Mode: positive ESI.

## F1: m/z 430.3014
58.0660;2312 | 59.0500;2900 [C3H7O+] | 81.0704;374 | 86.0969;583 | 87.0446;1337 [C4H7O2+] | 89.0603;10000 [C4H9O2+] | 99.0445;401 [C5H7O2+] | 101.0603;586 [C5H9O2+] | 102.0917;359 | 103.0758;1884 [C5H11O2+] | 115.0389;407 [C5H7O3+] | 120.0809;540 | 123.1170;820 [C9H15+] | 132.1020;595 | 133.0860;4846 [C6H13O3+] | 140.1432;1155 | 147.1015;1628 [C7H15O3+] | 159.0653;651 [C7H11O4+] | 177.1122;990 [C8H17O4+] | 191.1282;761 [C9H19O4+] | 216.1228;2087 [C10H18NO4+] | 235.1542;362 | 300.2776;3215 | 300.7792;1225 | 355.2331;331 | 413.2744;4719 | 414.2780;336 | 430.3002;644 [C19H44NO9+ precursor]
Annotation: Composition C19H44NO9+; not identified further. RT 1.8 min.

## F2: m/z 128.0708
55.0551;386 [C4H7+ loss of C2H3NO2] | 57.0342;160 | 67.0550;296 [C5H7+ loss of CH3NO2] | 69.0343;444 [C4H5O+ loss of C2H5NO] | 69.0580;180 | 69.0706;950 [C5H9+ loss of CHNO2] | 70.0659;1934 [C4H8N+ loss of C2H2O2] | 71.0498;297 [C4H7O+ loss of C2H3NO] | 81.0705;349 | 82.0658;6138 [C5H8N+ loss of CH2O2] | 83.0498;610 [C5H7O+ loss of CH3NO] | 83.0689;254 | 83.0861;555 | 84.0814;6597 [C5H10N+ loss of CO2] | 85.0290;329 [C4H5O2+ loss of C2H5N] | 85.0653;350 [C5H9O+ loss of HNCO] | 85.0846;219 | 86.0606;187 | 86.0971;499 | 88.0762;145 | 109.1016;275 | 111.0443;166 | 111.0807;189 | 112.0763;210 | 128.0707;10000 [C6H10NO2+ precursor]
Annotation: Composition C6H10NO2+; not identified further. RT 1.9 min.

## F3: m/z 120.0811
59.0500;3223 | 60.0453;241 | 60.0533;145 | 65.0393;134 | 77.0390;125 | 79.0550;239 [C6H7+ loss of C2H3N] | 91.0548;2198 [C7H7+ loss of CH3N] | 92.0580;205 | 93.0704;3801 [C7H9+ loss of HCN] | 95.0495;402 | 103.0546;2263 [C8H7+ loss of NH3] | 105.0452;220 | 105.0702;580 | 109.0653;130 | 117.0701;132 | 118.0656;166 | 120.0810;10000 [C8H10N+ precursor]
Annotation: Composition C8H10N+; not identified further. Possibly formed in the source. RT 1.9 min.

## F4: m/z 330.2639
57.0708;282 | 60.0816;821 [C3H10N+] | 71.0863;327 | 85.0290;10000 [C4H5O2+] | 85.1018;372 | 86.0323;361 | 99.0445;1844 [C5H7O2+] | 100.0479;488 | 144.1018;270 | 271.1903;854 | 330.2635;5630 [C18H36NO4+ precursor]
Annotation: Lipid: CAR 11:0 (C18H35NO4, [M+H]+). RT 2.0 min.

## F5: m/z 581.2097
59.0500;1517 [C3H7O+] | 73.0292;242 | 87.0447;321 | 89.0603;1571 | 101.0601;235 | 103.0756;516 [C5H11O2+] | 116.9682;6504 [C3FNOS+•] | 133.0860;506 | 134.9790;223 | 147.1015;250 | 152.9892;211 | 195.0361;10000 | 196.0399;369
Annotation: Formula C32H31F3N2O3S ([M+H]+), rings plus double bonds: 17. No structure assigned. RT 2.0 min.

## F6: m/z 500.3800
57.0707;1770 [C4H9+] | 59.0500;10000 [C3H7O+] | 69.0707;307 | 73.0289;211 | 73.0656;246 | 86.0970;641 | 86.9090;220 | 87.0447;577 [C4H7O2+] | 87.0810;259 | 89.0603;4133 [C4H9O2+] | 92.0218;957 | 101.0600;566 [C5H9O2+] | 101.0965;741 [C6H13O+] | 103.0756;1591 [C5H11O2+] | 115.1121;1365 [C7H15O+] | 117.0915;305 | 119.0859;854 [C9H11+] | 133.0863;1515 [C6H13O3+] | 145.1229;516 [C8H17O2+] | 147.1017;522 [C7H15O3+] | 159.1383;1342 [C9H19O2+] | 173.1535;894 [C10H21O2+] | 177.1122;228 | 191.1278;236 | 203.1641;206 | 483.3531;955 [C24H51O9+ loss of NH3] | 500.3768;1296 [C24H54NO9+ precursor]
Annotation: Likely formula C24H50O9 ([M+NH4]+, ion C24H54NO9+). RT 2.2 min.

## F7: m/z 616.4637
55.0551;875 [C4H7+] | 57.0707;1825 [C4H9+] | 59.0500;4482 [C3H7O+] | 69.0705;302 | 73.0288;322 | 73.0655;574 [C4H9O+] | 83.0861;912 [C6H11+] | 85.0656;396 | 87.0446;966 [C4H7O2+] | 87.0811;1168 [C5H11O+] | 89.0603;10000 [C4H9O2+] | 101.0602;676 [C5H9O2+] | 101.0965;3728 [C6H13O+] | 103.0758;2092 [C5H11O2+] | 117.0911;499 [C6H13O2+] | 131.1068;1182 [C7H15O2+] | 133.0860;932 [C6H13O3+] | 145.1223;3760 [C8H17O2+] | 147.1014;893 [C7H15O3+] | 159.1379;2021 [C9H19O2+] | 161.1172;430 [C8H17O3+] | 189.1486;1083 [C10H21O3+] | 191.1274;350 | 203.1642;2362 [C11H23O3+] | 205.1438;390 | 207.1588;286 | 599.4376;864 [C30H63O11+ loss of NH3] | 616.4631;3291 [C30H66NO11+ precursor]
Annotation: Likely formula C30H62O11 ([M+NH4]+, ion C30H66NO11+). RT 2.3 min.

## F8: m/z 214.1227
57.0706;102 | 71.0861;72 | 74.0970;77 | 88.0761;216 [C4H10NO+ loss of C10H6] | 106.0653;102 | 158.0966;73 | 185.0832;231 | 186.0912;2705 [C12H12NO+ loss of C2H4] | 187.0951;158 | 214.1224;10000 [C14H16NO+ precursor]
Annotation: Likely formula C14H15NO ([M+H]+, ion C14H16NO+). RT 2.4 min.

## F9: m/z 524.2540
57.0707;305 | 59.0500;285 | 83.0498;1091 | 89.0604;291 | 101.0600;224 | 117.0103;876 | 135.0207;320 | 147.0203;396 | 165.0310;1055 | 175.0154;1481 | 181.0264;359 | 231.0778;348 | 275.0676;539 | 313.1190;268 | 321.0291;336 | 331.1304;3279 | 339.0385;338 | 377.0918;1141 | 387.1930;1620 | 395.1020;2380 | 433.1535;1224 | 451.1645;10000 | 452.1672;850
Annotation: Unassigned. RT 2.4 min.

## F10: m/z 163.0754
92.0235;326 | 95.0498;245 | 105.0339;10000 [C7H5O+ loss of C3H6O] | 106.0374;275 | 107.0495;288 | 121.9664;295 | 132.0811;313 | 163.0753;2737 [C10H11O2+ precursor]
Annotation: Composition C10H11O2+; not identified further. RT 2.6 min.

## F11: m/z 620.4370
57.0707;4033 [C4H9+] | 68.9383;326 | 87.0446;1328 [C4H7O2+] | 89.0602;10000 [C4H9O2+] | 93.0703;298 [C7H9+] | 118.0782;310 | 119.0492;285 [C8H7O+] | 119.0856;337 [C9H11+] | 121.0650;2646 [C8H9O+] | 131.0706;324 [C6H11O3+] | 133.0860;4883 [C6H13O3+] | 135.0811;251 [C9H11O+] | 147.0804;1220 [C10H11O+] | 149.0961;653 [C10H13O+] | 163.1115;296 [C11H15O+] | 165.0908;1343 [C10H13O2+] | 175.0967;287 [C8H15O4+] | 177.1122;1360 [C8H17O4+] | 209.1174;507 [C12H17O3+] | 221.1379;331 | 233.1900;2805 [C16H25O+] | 277.2162;2795 | 278.2201;281 | 321.2422;532 | 491.2853;659 [C24H43O10+ loss of C8H19N] | 603.4103;4604 [C32H59O10+ loss of NH3] | 604.4128;736 | 620.4366;7891 [C32H62NO10+ precursor]
Annotation: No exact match. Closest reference: Nonoxynol-9, CCCCCCCCCc1ccc(OCCOCCOCCOCCOCCOCCOCCOCCOCCO)cc1 ([M+NH4]+ 634.4525), shifted by -14.0157 (-CH2). 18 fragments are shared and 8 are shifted. Formula C32H58O10, [M+NH4]+. Suggests one CH2 fewer (demethylated form or lower homolog). Treat the relationship as a lead only. RT 2.8 min.

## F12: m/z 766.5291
57.0707;1321 [C4H9+] | 59.0500;2888 [C3H7O+] | 71.0862;2720 [C5H11+] | 73.0290;600 [C3H5O2+] | 73.0656;252 | 85.1017;1179 [C6H13+] | 87.0446;2393 [C4H7O2+] | 89.0603;10000 [C4H9O2+] | 92.0187;368 | 92.0245;292 | 101.0601;733 [C5H9O2+] | 101.0966;473 [C6H13O+] | 103.0757;974 [C5H11O2+] | 121.0649;965 [C8H9O+] | 131.0705;595 [C6H11O3+] | 133.0860;5142 [C6H13O3+] | 135.0807;548 [C9H11O+] | 147.0805;725 [C10H11O+] | 147.1015;756 [C7H15O3+] | 149.0960;503 [C10H13O+] | 165.0914;213 | 175.0969;536 [C8H15O4+] | 177.1121;1288 [C8H17O4+] | 184.0737;580 | 247.2059;1748 [C17H27O+] | 291.2318;1693 | 749.5052;1400 [C39H73O13+ loss of NH3] | 766.5308;4038 [C39H76NO13+ precursor]
Annotation: Likely formula C39H72O13 ([M+NH4]+, ion C39H76NO13+). Likely class: Phenol ethers. RT 3.1 min.
Ranked candidates for C39H72O13 [M+NH4]+: 50% CCCCCCCCCc1ccc(OCCOCCOCCOCCOCCOCCOCCOCCOCCOCCOCCOCCO)cc1; 4% CCCCCCCCc1ccc(OCCOCCOCCOCCOCCOCCOCCOCCOCCOCCOCCOCCOC)cc1; 3% CCCCCCCCCc1ccccc1OCCOCCOCCOCCOCCOCCOCCOCCOCCOCCOCCOCCO (in silico); 43% not listed

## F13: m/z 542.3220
55.0551;200 | 57.0343;232 | 67.0550;875 [C5H7+] | 69.0707;707 [C5H9+] | 71.0736;274 | 79.0549;242 | 81.0705;1159 [C6H9+] | 83.0862;451 [C6H11+] | 86.0971;3916 [C5H12N+] | 93.0704;231 | 95.0861;1045 [C7H11+] | 97.1016;279 | 104.1074;7729 [C5H14NO+] | 107.0862;208 | 109.1016;497 [C8H13+] | 121.1014;239 | 123.1176;183 | 133.1012;186 | 146.9818;7437 [C2H5NaO4P+] | 337.2735;2438 [C19H38NaO3+] | 338.2771;237 | 359.2561;363 [C21H36NaO3+ loss of C5H14NO4P] | 483.2485;6182 [C23H41NaO7P+ loss of C3H9N] | 484.2527;519 | 542.3220;10000 [C26H50NNaO7P+ precursor]
Annotation: Composition C26H50NNaO7P+; not identified further. RT 3.1 min.

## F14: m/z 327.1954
57.0343;414 [C3H5O+] | 92.0201;310 | 98.9846;1237 | 103.0393;715 [C4H7O3+] | 119.0858;10000 [C9H11+] | 120.0892;423 | 147.0805;1742 [C10H11O+ loss of C11H16O2] | 235.1481;397 | 253.1592;909 [C18H21O+ loss of C3H6O2]
Annotation: Tentative composition C21H27O3+. RT 3.4 min.

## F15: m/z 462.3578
71.0497;415 [C4H7O+] | 99.0446;10000 [C5H7O2+] | 462.3590;4504 [C28H48NO4+ precursor]
Annotation: Tentative composition C28H48NO4+. RT 3.4 min.

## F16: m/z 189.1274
92.0226;359 | 105.0700;290 | 133.0650;10000 [C9H9O+ loss of C4H8] | 134.0682;339 | 149.0234;2644 | 189.1272;5786 [C13H17O+ precursor]
Annotation: Composition C13H17O+; not identified further. RT 3.5 min.

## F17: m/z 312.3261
57.0707;1080 [C4H9+] | 66.0400;110 | 67.0550;278 [C5H7+] | 69.0706;842 [C5H9+] | 70.1047;144 | 71.0861;702 [C5H11+] | 76.0763;222 [C3H10NO+] | 81.0704;875 [C6H9+] | 83.0860;308 [C6H11+] | 85.0652;327 [C5H9O+] | 85.1016;735 [C6H13+] | 95.0859;1109 [C7H11+] | 97.1015;147 | 100.0763;153 [C5H10NO+] | 109.1014;892 [C8H13+] | 118.0862;515 | 123.1171;199 [C9H15+ loss of C11H27NO] | 149.0244;143 | 209.1174;150 | 267.2685;3706 [C18H35O+ loss of C2H7N] | 268.2732;258 | 284.2944;528 | 312.3259;10000 [C20H42NO+ precursor]
Annotation: Composition C20H42NO+; not identified further. RT 3.5 min.

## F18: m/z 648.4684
57.0708;1085 [C4H9+] | 59.0499;3110 [C3H7O+] | 71.0862;2637 [C5H11+] | 73.0291;912 [C3H5O2+] | 85.1017;2600 [C6H13+] | 87.0445;1129 [C4H7O2+] | 89.0603;10000 | 92.0233;869 | 99.8689;562 | 101.0968;649 [C6H13O+] | 103.0761;540 [C5H11O2+] | 104.1075;5942 | 121.0647;2046 [C8H9O+] | 133.0860;5811 | 147.1013;547 [C7H15O3+] | 165.0909;750 [C10H13O2+] | 173.2000;461 | 177.1122;1935 | 204.7566;516 | 261.2211;1111 | 305.2495;1119 [C20H33O2+] | 332.9997;545 | 514.4308;537 | 545.0607;513 | 631.4394;4453 | 648.4695;6260 [C34H66NO10+ precursor]
Annotation: Composition C34H66NO10+; not identified further. Likely class: Phenol ethers. RT 3.6 min.

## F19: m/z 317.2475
67.0550;3259 [C5H7+] | 69.0706;1223 [C5H9+] | 81.0704;2966 [C6H9+] | 91.0547;3086 [C7H7+] | 93.0703;1538 [C7H9+] | 95.0861;2123 [C7H11+] | 105.0702;4390 [C8H9+] | 117.0703;1537 [C9H9+] | 119.0858;2649 [C9H11+ loss of C12H22O2] | 129.0700;1862 [C10H9+ loss of C11H24O2] | 131.0858;3528 [C10H11+ loss of C11H22O2] | 133.1013;1326 [C10H13+ loss of C11H20O2] | 145.1011;3086 [C11H13+ loss of C10H20O2] | 147.1167;1122 [C11H15+ loss of C10H18O2] | 157.1007;1995 | 159.1166;1393 [C12H15+ loss of C9H18O2] | 169.1012;1005 [C13H13+ loss of C8H20O2] | 173.1327;1238 [C13H17+ loss of C8H16O2] | 183.1166;1617 | 187.1115;1019 [C13H15O+ loss of C8H18O] | 197.1324;1160 | 201.1276;1967 [C14H17O+ loss of C7H16O] | 201.1639;1098 [C15H21+ loss of C6H12O2] | 241.1958;1033 [C18H25+ loss of C3H8O2] | 243.2109;1125 [C18H27+ loss of C3H6O2] | 267.2098;2030 | 285.2223;3792 [C20H29O+ loss of CH4O] | 317.2475;10000 [C21H33O2+ precursor]
Annotation: Composition C21H33O2+; not identified further. RT 3.8 min.

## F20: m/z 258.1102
60.0816;351 | 86.0970;958 [C5H12N+ loss of C3H9O6P] | 104.1074;10000 [C5H14NO+ loss of C3H7O5P] | 105.1106;202 | 106.0656;239 | 125.0000;1387 [C2H6O4P+ loss of C6H15NO2] | 184.0733;1017 [C5H15NO4P+ loss of C3H6O2] | 217.0179;7158 | 218.0219;245 | 258.1122;2457 [C8H21NO6P+ precursor]
Annotation: Composition C8H21NO6P+; not identified further. RT 4.3 min.

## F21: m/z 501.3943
57.0707;751 [C4H9+] | 59.0611;679 | 67.0549;1516 [C5H7+] | 69.0706;966 [C5H9+] | 71.0864;612 | 79.0548;643 [C6H7+] | 81.0706;2374 [C6H9+] | 83.0860;786 [C6H11+] | 93.0704;1577 [C7H9+] | 95.0861;6606 [C7H11+] | 105.0703;605 [C8H9+] | 107.0858;1788 [C8H11+] | 109.1015;2161 [C8H13+] | 119.0859;1113 [C9H11+] | 121.1012;1899 [C9H13+] | 123.1170;742 [C9H15+] | 133.1010;999 [C10H13+] | 135.1170;778 [C10H15+] | 145.1012;748 [C11H13+] | 149.1320;579 [C11H17+] | 159.1162;703 | 161.1322;675 [C12H17+] | 191.1798;584 [C14H23+] | 357.2782;627 | 405.3003;395 | 465.3750;1214 [C32H49O2+ loss of 2 H2O] | 483.3846;1495 [C32H51O3+ loss of H2O] | 501.4007;10000 [C32H53O4+ precursor]
Annotation: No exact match. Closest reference: Dipterocarpol, CC(C)=CCCC(C)(O)C1CCC2(C)C1CCC1C3(C)CCC(=O)C(C)(C)C3CCC12C ([M+H]+ 443.3884), shifted by +58.0055 (+C2H2O2). 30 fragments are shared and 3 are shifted. That gives C32H52O4 ([M+H]+). Treat the relationship as a lead only. RT 4.5 min.

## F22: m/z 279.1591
57.0707;698 [C4H9+] | 67.0550;752 [C5H7+] | 71.0862;336 | 81.0705;1097 [C6H9+ loss of C10H14O4] | 95.0861;938 [C7H11+ loss of C9H12O4] | 109.1015;337 [C8H13+ loss of C8H10O4] | 123.1168;235 [C9H15+ loss of C7H8O4] | 149.0234;10000 [C8H5O3+ loss of C8H18O] | 150.0268;254 | 167.0339;338 [C8H7O4+ loss of C8H16]
Annotation: Formula C16H22O4, ion [M+H]+. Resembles Dibutyl phthalate (C(=O)(OCCCC)c1ccccc1C(=O)OCCCC) but not peak for peak; possibly an isomer. The isomer Diisobutyl phthalate (CC(C)COC(=O)c1ccccc1C(=O)OCC(C)C) fits about as well. RT 4.6 min.

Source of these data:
Sample origin: Homo sapiens
Mass spectrometer: Q-Exactive MS
Study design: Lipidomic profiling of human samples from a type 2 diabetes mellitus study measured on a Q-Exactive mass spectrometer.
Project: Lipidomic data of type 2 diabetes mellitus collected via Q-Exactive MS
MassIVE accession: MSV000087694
